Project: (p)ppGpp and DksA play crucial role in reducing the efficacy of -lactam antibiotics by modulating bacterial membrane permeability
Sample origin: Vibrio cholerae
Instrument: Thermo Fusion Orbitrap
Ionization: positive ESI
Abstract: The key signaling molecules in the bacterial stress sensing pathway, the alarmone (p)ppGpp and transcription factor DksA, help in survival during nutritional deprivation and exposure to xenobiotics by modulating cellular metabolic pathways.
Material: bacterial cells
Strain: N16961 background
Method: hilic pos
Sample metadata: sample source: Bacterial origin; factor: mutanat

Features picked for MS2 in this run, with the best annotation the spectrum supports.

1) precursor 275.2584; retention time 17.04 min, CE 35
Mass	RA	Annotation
57.070	0.30	C4H9+
59.050	1.00	C3H7O+
69.070	0.05	C5H9+
71.086	0.61	C5H11+
85.102	0.46	C6H13+
117.091	0.05	C6H13O2+
Interpretation: Likely formula C16H34O3 ([M+H]+, ion C16H35O3+).
Possible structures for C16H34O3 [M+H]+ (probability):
1-(1-decoxypropan-2-yloxy)propan-2-ol, CCCCCCCCCCOCC(C)OCC(C)O, p=0.11
CC(C)CCCC(C)CCOCC(C)OCC(C)O (in silico), p=0.08
something else, p=0.81

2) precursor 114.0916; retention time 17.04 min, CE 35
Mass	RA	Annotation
55.018	0.02	C3H3O+ (loss of C3H9N)
55.055	0.05	C4H7+ (loss of C2H5NO)
67.055	0.02	C5H7+ (loss of CH5NO)
69.070	0.11	C5H9+ (loss of CH3NO)
79.055	0.13	C6H7+ (loss of H2O + NH3)
86.097	0.01	C5H12N+ (loss of CO)
95.050	0.01
96.081	0.07	C6H10N+ (loss of H2O)
97.065	0.03	C6H9O+ (loss of NH3)
114.092	1.00	precursor
Interpretation: Ion formula C6H12NO+; adduct and structure open.

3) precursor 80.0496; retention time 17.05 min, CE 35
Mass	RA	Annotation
53.039	0.07	C4H5+ (loss of HCN)
63.998	0.02
80.050	1.00	precursor
Interpretation: Ion formula C5H6N+; adduct and structure open. Possibly formed in the source.

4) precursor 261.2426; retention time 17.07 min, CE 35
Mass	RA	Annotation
57.070	0.27	C4H9+
59.050	1.00	C3H7O+
67.038	0.04
71.086	0.37	C5H11+
77.894	0.03
85.102	0.23	C6H13+
103.076	0.44	C5H11O2+
112.896	0.19
121.087	0.03
160.902	0.03
Interpretation: Likely formula C15H32O3 ([M+H]+, ion C15H33O3+). Class: Organooxygen compounds.
Possible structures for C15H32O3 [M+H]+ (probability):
1-[2-(2-methoxyethoxy)ethoxy]decane, CCCCCCCCCCOCCOCCOC, p=0.45
something else, p=0.55

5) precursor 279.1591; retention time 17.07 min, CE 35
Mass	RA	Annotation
57.070	0.20	C4H9+
59.050	0.24	C3H7O+
71.086	0.07	C5H11+
85.102	0.07	C6H13+
103.076	0.15	C5H11O2+
121.029	0.04	C7H5O2+
149.024	1.00	C8H5O3+
201.047	0.05
219.058	0.08
Interpretation: Likely formula C16H22O4 ([M+H]+, ion C16H23O4+). Class: Benzene and substituted derivatives.
Possible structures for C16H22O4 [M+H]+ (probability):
Dibutyl phthalate, CCCCOC(=O)c1ccccc1C(=O)OCCCC, p=0.30
MEHP, CCCCC(CC)COC(=O)c1ccccc1C(=O)O, p=0.07
Diisobutyl phthalate, CC(C)COC(=O)c1ccccc1C(=O)OCC(C)C, p=0.07
Octyl hydrogen phthalate, CCCCCCCCOC(=O)c1ccccc1C(=O)O, p=0.05
something else, p=0.51

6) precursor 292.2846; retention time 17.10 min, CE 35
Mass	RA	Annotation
57.034	0.03
57.070	0.41	C4H9+
59.050	1.00	C3H7O+
69.070	0.03
71.086	0.44	C5H11+
85.102	0.39	C6H13+
117.092	0.14	C6H13O2+
135.102	0.07	C6H15O3+
Interpretation: Likely formula C16H34O3 ([M+NH4]+, ion C16H38NO3+).

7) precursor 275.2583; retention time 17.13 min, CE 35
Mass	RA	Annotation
57.070	0.35	C4H9+
59.050	1.00	C3H7O+
69.070	0.04
71.086	0.60	C5H11+
83.086	0.03
85.102	0.52	C6H13+
117.091	0.05	C6H13O2+
Interpretation: Likely formula C16H34O3 ([M+H]+, ion C16H35O3+).
Possible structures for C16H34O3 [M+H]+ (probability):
1-(1-decoxypropan-2-yloxy)propan-2-ol, CCCCCCCCCCOCC(C)OCC(C)O, p=0.11
CC(C)CCCC(C)CCOCC(C)OCC(C)O (in silico), p=0.08
something else, p=0.81

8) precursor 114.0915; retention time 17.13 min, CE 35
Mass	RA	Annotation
55.018	0.02	C3H3O+ (loss of C3H9N)
55.055	0.05	C4H7+ (loss of C2H5NO)
67.055	0.02	C5H7+ (loss of CH5NO)
68.050	0.01	C4H6N+ (loss of C2H6O)
69.070	0.13	C5H9+ (loss of CH3NO)
79.055	0.15	C6H7+ (loss of H2O + NH3)
95.050	0.02
96.081	0.08	C6H10N+ (loss of H2O)
97.065	0.02	C6H9O+ (loss of NH3)
114.092	1.00	precursor
Interpretation: Ion formula C6H12NO+; adduct and structure open.

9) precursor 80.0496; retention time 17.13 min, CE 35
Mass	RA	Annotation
53.039	0.10	C4H5+ (loss of HCN)
53.994	0.01
63.998	0.02
73.915	0.01
80.050	1.00	precursor
Interpretation: Ion formula C5H6N+; adduct and structure open. Possibly formed in the source.

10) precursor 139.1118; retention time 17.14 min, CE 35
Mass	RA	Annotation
69.034	1.00	C4H5O+ (loss of C5H10)
93.045	0.10
93.070	0.09	C7H9+ (loss of C2H6O)
94.930	0.10
94.975	0.08
97.065	0.09	C6H9O+ (loss of C3H6)
121.102	0.10	C9H13+ (loss of H2O)
139.112	0.70	precursor
Interpretation: Ion formula C9H15O+; adduct and structure open.

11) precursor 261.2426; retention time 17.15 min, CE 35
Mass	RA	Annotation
57.070	0.33	C4H9+
59.050	1.00	C3H7O+
71.086	0.48	C5H11+
85.102	0.35	C6H13+
103.076	0.58	C5H11O2+
112.896	0.21
Interpretation: Likely formula C15H32O3 ([M+H]+, ion C15H33O3+).
Possible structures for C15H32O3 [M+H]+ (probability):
1-[2-(2-methoxyethoxy)ethoxy]decane, CCCCCCCCCCOCCOCCOC, p=0.45
something else, p=0.55

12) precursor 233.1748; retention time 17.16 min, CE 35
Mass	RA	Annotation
57.034	1.00	C3H5O+
59.050	0.40	C3H7O+
115.081	0.11
150.805	0.09
189.215	0.09
Interpretation: Ion formula C12H25O4+; adduct and structure open.
Possible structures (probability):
CCC(=O)OCCCOCCCOC(C)C as [M+H]+ (in silico), p=0.06
Tetrapropylene glycol, CC(O)COC(C)COC(C)COC(C)CO as [M+H-H2O]+, p=0.05
something else, p=0.89

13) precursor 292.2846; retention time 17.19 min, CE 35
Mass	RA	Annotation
57.070	0.47	C4H9+
59.050	1.00	C3H7O+
71.086	0.50	C5H11+
85.102	0.42	C6H13+
99.117	0.04
117.092	0.16	C6H13O2+
135.102	0.07	C6H15O3+
Interpretation: Likely formula C16H34O3 ([M+NH4]+, ion C16H38NO3+).

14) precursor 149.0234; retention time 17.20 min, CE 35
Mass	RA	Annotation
55.900	0.32
60.959	0.30
65.039	1.00	C5H5+ (loss of C3O3)
70.080	0.28
149.024	0.67	precursor
Interpretation: Ion formula C8H5O3+; adduct and structure open.

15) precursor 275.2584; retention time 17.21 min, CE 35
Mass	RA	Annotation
57.070	0.31	C4H9+
59.050	1.00	C3H7O+
69.070	0.04	C5H9+
71.086	0.65	C5H11+
85.102	0.50	C6H13+
117.092	0.04	C6H13O2+
Interpretation: Likely formula C16H34O3 ([M+H]+, ion C16H35O3+).
Possible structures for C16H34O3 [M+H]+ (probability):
1-(1-decoxypropan-2-yloxy)propan-2-ol, CCCCCCCCCCOCC(C)OCC(C)O, p=0.11
CC(C)CCCC(C)CCOCC(C)OCC(C)O (in silico), p=0.08
something else, p=0.81

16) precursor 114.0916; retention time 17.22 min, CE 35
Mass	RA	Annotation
55.018	0.02	C3H3O+ (loss of C3H9N)
55.055	0.05	C4H7+ (loss of C2H5NO)
67.055	0.02	C5H7+ (loss of CH5NO)
68.050	0.02	C4H6N+ (loss of C2H6O)
69.070	0.11	C5H9+ (loss of CH3NO)
79.055	0.13	C6H7+ (loss of H2O + NH3)
95.049	0.01
96.081	0.08	C6H10N+ (loss of H2O)
97.065	0.03	C6H9O+ (loss of NH3)
114.092	1.00	precursor
Interpretation: Ion formula C6H12NO+; adduct and structure open.

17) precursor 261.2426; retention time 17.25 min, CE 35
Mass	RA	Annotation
57.070	0.36	C4H9+
59.050	1.00	C3H7O+
71.086	0.29	C5H11+
85.102	0.23	C6H13+
103.076	0.38	C5H11O2+
112.896	0.13
Interpretation: Likely formula C15H32O3 ([M+H]+, ion C15H33O3+). Class: Organooxygen compounds.
Possible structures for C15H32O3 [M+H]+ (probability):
1-[2-(2-methoxyethoxy)ethoxy]decane, CCCCCCCCCCOCCOCCOC, p=0.45
something else, p=0.55

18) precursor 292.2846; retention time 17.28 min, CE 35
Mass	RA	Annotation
57.070	0.44	C4H9+
59.050	1.00	C3H7O+
71.086	0.46	C5H11+
85.102	0.37	C6H13+
99.117	0.03
117.092	0.13	C6H13O2+
135.102	0.09	C6H15O3+
Interpretation: Likely formula C16H34O3 ([M+NH4]+, ion C16H38NO3+).

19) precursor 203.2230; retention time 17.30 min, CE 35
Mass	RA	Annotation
58.065	0.18	C3H8N+
72.081	0.16	C4H10N+
72.952	0.12
84.081	0.51	C5H10N+
90.042	0.10
90.961	0.11
103.009	0.12
112.113	1.00
129.139	0.57	C7H17N2+ (loss of C3H10N2)
196.213	0.13
Interpretation: C10H26N4, seen as [M+H]+. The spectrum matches Spermine, NCCCNCCCCNCCCN (MSI level 2). (Organonitrogen compounds)

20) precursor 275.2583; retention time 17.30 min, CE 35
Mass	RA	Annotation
57.070	0.30	C4H9+
59.050	1.00	C3H7O+
69.070	0.05	C5H9+
71.086	0.64	C5H11+
85.102	0.45	C6H13+
117.092	0.07	C6H13O2+
Interpretation: Likely formula C16H34O3 ([M+H]+, ion C16H35O3+).
Possible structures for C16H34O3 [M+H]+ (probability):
1-(1-decoxypropan-2-yloxy)propan-2-ol, CCCCCCCCCCOCC(C)OCC(C)O, p=0.11
CC(C)CCCC(C)CCOCC(C)OCC(C)O (in silico), p=0.08
something else, p=0.81

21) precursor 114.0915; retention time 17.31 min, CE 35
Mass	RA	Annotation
55.018	0.02	C3H3O+ (loss of C3H9N)
55.055	0.06	C4H7+ (loss of C2H5NO)
67.055	0.02	C5H7+ (loss of CH5NO)
69.070	0.13	C5H9+ (loss of CH3NO)
72.081	0.01	C4H10N+ (loss of C2H2O)
79.055	0.15	C6H7+ (loss of H2O + NH3)
95.050	0.02
96.081	0.08	C6H10N+ (loss of H2O)
97.065	0.03	C6H9O+ (loss of NH3)
114.092	1.00	precursor
Interpretation: Ion formula C6H12NO+; adduct and structure open.

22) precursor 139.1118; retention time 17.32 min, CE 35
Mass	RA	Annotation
58.047	0.06
69.034	1.00	C4H5O+ (loss of C5H10)
83.049	0.11	C5H7O+ (loss of C4H8)
93.070	0.09	C7H9+ (loss of C2H6O)
94.930	0.09
121.041	0.06
121.102	0.11	C9H13+ (loss of H2O)
139.112	0.67	precursor
Interpretation: Ion formula C9H15O+; adduct and structure open.

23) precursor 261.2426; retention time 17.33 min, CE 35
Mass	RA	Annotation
57.070	0.25	C4H9+
59.050	1.00	C3H7O+
71.086	0.45	C5H11+
85.102	0.33	C6H13+
103.076	0.52	C5H11O2+
105.859	0.03
112.896	0.22
228.265	0.04
Interpretation: Likely formula C15H32O3 ([M+H]+, ion C15H33O3+). Class: Organooxygen compounds.
Possible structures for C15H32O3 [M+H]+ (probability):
1-[2-(2-methoxyethoxy)ethoxy]decane, CCCCCCCCCCOCCOCCOC, p=0.45
something else, p=0.55

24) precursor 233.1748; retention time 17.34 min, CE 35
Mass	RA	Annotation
57.034	1.00	C3H5O+
59.049	0.34	C3H7O+
65.891	0.08
81.070	0.10	C6H9+
91.000	0.08
92.949	0.09
Interpretation: Ion formula C12H25O4+; adduct and structure open.
Possible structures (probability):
C=CCOCC(C)OCC(C)OCC(C)O as [M+H]+, p=0.05
Tetrapropylene glycol, CC(O)COC(C)COC(C)COC(C)CO as [M+H-H2O]+, p=0.05
something else, p=0.90

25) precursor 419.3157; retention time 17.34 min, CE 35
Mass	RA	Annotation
57.070	0.27	C4H9+
71.086	0.61	C5H11+
77.954	0.05
85.102	0.34	C6H13+
104.959	0.06
112.896	0.08
131.822	0.06
149.024	1.00	C8H5O3+
167.034	0.06	C8H7O4+
176.876	0.06
Interpretation: Precursor ion composition C26H43O4+; no structure assigned.

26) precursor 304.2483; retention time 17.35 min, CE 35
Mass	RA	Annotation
55.055	0.04	C4H7+
69.070	0.77	C5H9+
111.117	1.00	C8H15+
114.893	0.03
199.170	0.09	C12H23O2+
Interpretation: C16H30O4, seen as [M+NH4]+; assigned to 2,2,4-Trimethyl-1,3-pentadienol diisobutyrate, CC(C)C(=O)OCC(C)(C)C(OC(=O)C(C)C)C(C)C. Class: Carboxylic acids and derivatives.
Possible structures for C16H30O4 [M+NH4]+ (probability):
2,2,4-Trimethyl-1,3-pentadienol diisobutyrate, CC(C)C(=O)OCC(C)(C)C(OC(=O)C(C)C)C(C)C, p=0.91
something else, p=0.09

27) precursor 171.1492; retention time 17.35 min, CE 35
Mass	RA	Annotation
55.054	0.35	C4H7+
69.070	0.42	C5H9+
72.045	1.00	C3H6NO+ (loss of C6H13N)
83.086	0.30	C6H11+ (loss of C3H8N2O)
89.071	0.65	C3H9N2O+ (loss of C6H10)
94.930	0.28
115.018	0.25
166.107	0.24
168.011	0.24
171.150	0.67	precursor
Interpretation: Likely formula C9H18N2O ([M+H]+, ion C9H19N2O+).
Possible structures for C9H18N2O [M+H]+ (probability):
3-Cyclohexyl-1,1-dimethylurea, CN(C)C(=O)NC1CCCCC1, p=0.38
something else, p=0.62

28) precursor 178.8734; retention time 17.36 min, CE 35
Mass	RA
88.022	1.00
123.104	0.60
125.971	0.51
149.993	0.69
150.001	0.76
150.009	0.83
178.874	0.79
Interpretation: Not annotated.

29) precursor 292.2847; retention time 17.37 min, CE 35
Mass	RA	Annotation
57.070	0.42	C4H9+
59.050	1.00	C3H7O+
69.070	0.04
71.086	0.50	C5H11+
85.102	0.40	C6H13+
99.117	0.04
117.092	0.12	C6H13O2+
135.102	0.09	C6H15O3+
Interpretation: Likely formula C16H34O3 ([M+NH4]+, ion C16H38NO3+).

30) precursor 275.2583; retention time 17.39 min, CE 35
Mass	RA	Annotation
57.070	0.26	C4H9+
59.050	1.00	C3H7O+
69.070	0.05	C5H9+
71.086	0.60	C5H11+
85.102	0.46	C6H13+
117.092	0.07	C6H13O2+
Interpretation: Likely formula C16H34O3 ([M+H]+, ion C16H35O3+).
Possible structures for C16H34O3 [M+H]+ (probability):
1-(1-decoxypropan-2-yloxy)propan-2-ol, CCCCCCCCCCOCC(C)OCC(C)O, p=0.11
CC(C)CCCC(C)CCOCC(C)OCC(C)O (in silico), p=0.08
something else, p=0.81

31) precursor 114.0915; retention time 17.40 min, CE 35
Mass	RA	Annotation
55.018	0.02	C3H3O+ (loss of C3H9N)
55.055	0.05	C4H7+ (loss of C2H5NO)
67.054	0.02	C5H7+ (loss of CH5NO)
68.050	0.01	C4H6N+ (loss of C2H6O)
69.070	0.13	C5H9+ (loss of CH3NO)
72.081	0.01	C4H10N+ (loss of C2H2O)
79.055	0.14	C6H7+ (loss of H2O + NH3)
96.081	0.07	C6H10N+ (loss of H2O)
97.065	0.04	C6H9O+ (loss of NH3)
114.092	1.00	precursor
Interpretation: Ion formula C6H12NO+; adduct and structure open.

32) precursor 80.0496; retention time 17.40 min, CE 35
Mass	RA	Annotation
51.982	0.01
53.039	0.10	C4H5+ (loss of HCN)
72.036	0.01
80.050	1.00	precursor
Interpretation: Ion formula C5H6N+; adduct and structure open. Possibly formed in the source.

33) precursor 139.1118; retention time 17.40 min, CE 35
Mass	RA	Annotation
55.054	0.06	C4H7+ (loss of C5H8O)
69.034	1.00	C4H5O+ (loss of C5H10)
93.070	0.09	C7H9+ (loss of C2H6O)
97.065	0.14	C6H9O+ (loss of C3H6)
109.078	0.06
121.101	0.06	C9H13+ (loss of H2O)
139.112	0.67	precursor
Interpretation: Level 2: Isophorone | C9H14O | [M+H]+ | CC1=CC(=O)CC(C)(C)C1

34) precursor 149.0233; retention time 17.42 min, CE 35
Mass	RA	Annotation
65.039	1.00	C5H5+ (loss of C3O3)
97.106	0.22
116.861	0.24
121.040	0.26
149.024	0.93	precursor
Interpretation: Ion formula C8H5O3+; adduct and structure open.

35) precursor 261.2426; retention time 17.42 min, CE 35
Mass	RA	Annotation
51.039	0.03
57.070	0.25	C4H9+
59.050	1.00	C3H7O+
71.086	0.37	C5H11+
75.027	0.04
85.102	0.29	C6H13+
103.076	0.49	C5H11O2+
112.896	0.17
121.889	0.03
221.821	0.04
Interpretation: Likely formula C15H32O3 ([M+H]+, ion C15H33O3+). Class: Organooxygen compounds.
Possible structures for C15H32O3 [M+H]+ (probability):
1-[2-(2-methoxyethoxy)ethoxy]decane, CCCCCCCCCCOCCOCCOC, p=0.45
something else, p=0.55

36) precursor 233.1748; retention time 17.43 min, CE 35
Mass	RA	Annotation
52.024	0.08
57.034	1.00	C3H5O+
59.050	0.44	C3H7O+
191.137	0.09
216.817	0.08
Interpretation: Ion formula C12H25O4+; adduct and structure open.
Possible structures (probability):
Tetrapropylene glycol, CC(O)COC(C)COC(C)COC(C)CO as [M+H-H2O]+, p=0.08
3-[3-(3-prop-2-enoxypropoxy)propoxy]propan-1-ol, C=CCOCCCOCCCOCCCO as [M+H]+, p=0.07
CC=COC(C)COCC(C)OCC(C)O as [M+H]+ (in silico), p=0.03
something else, p=0.82

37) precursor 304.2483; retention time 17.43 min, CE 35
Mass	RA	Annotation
55.054	0.06	C4H7+
69.070	0.88	C5H9+
71.049	0.04
111.117	1.00	C8H15+
112.896	0.04
199.170	0.14	C12H23O2+
233.150	0.03
260.305	0.03
293.779	0.03
294.687	0.04
Interpretation: C16H30O4, seen as [M+NH4]+; assigned to 2,2,4-Trimethyl-1,3-pentadienol diisobutyrate, CC(C)C(=O)OCC(C)(C)C(OC(=O)C(C)C)C(C)C.
Possible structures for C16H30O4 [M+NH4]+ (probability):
2,2,4-Trimethyl-1,3-pentadienol diisobutyrate, CC(C)C(=O)OCC(C)(C)C(OC(=O)C(C)C)C(C)C, p=0.90
something else, p=0.10

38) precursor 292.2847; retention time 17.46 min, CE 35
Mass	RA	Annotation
57.070	0.45	C4H9+
59.050	1.00	C3H7O+
69.070	0.03
71.086	0.51	C5H11+
85.102	0.47	C6H13+
99.117	0.04	C7H15+
117.092	0.13	C6H13O2+
135.102	0.11	C6H15O3+
Interpretation: Likely formula C16H34O3 ([M+NH4]+, ion C16H38NO3+).
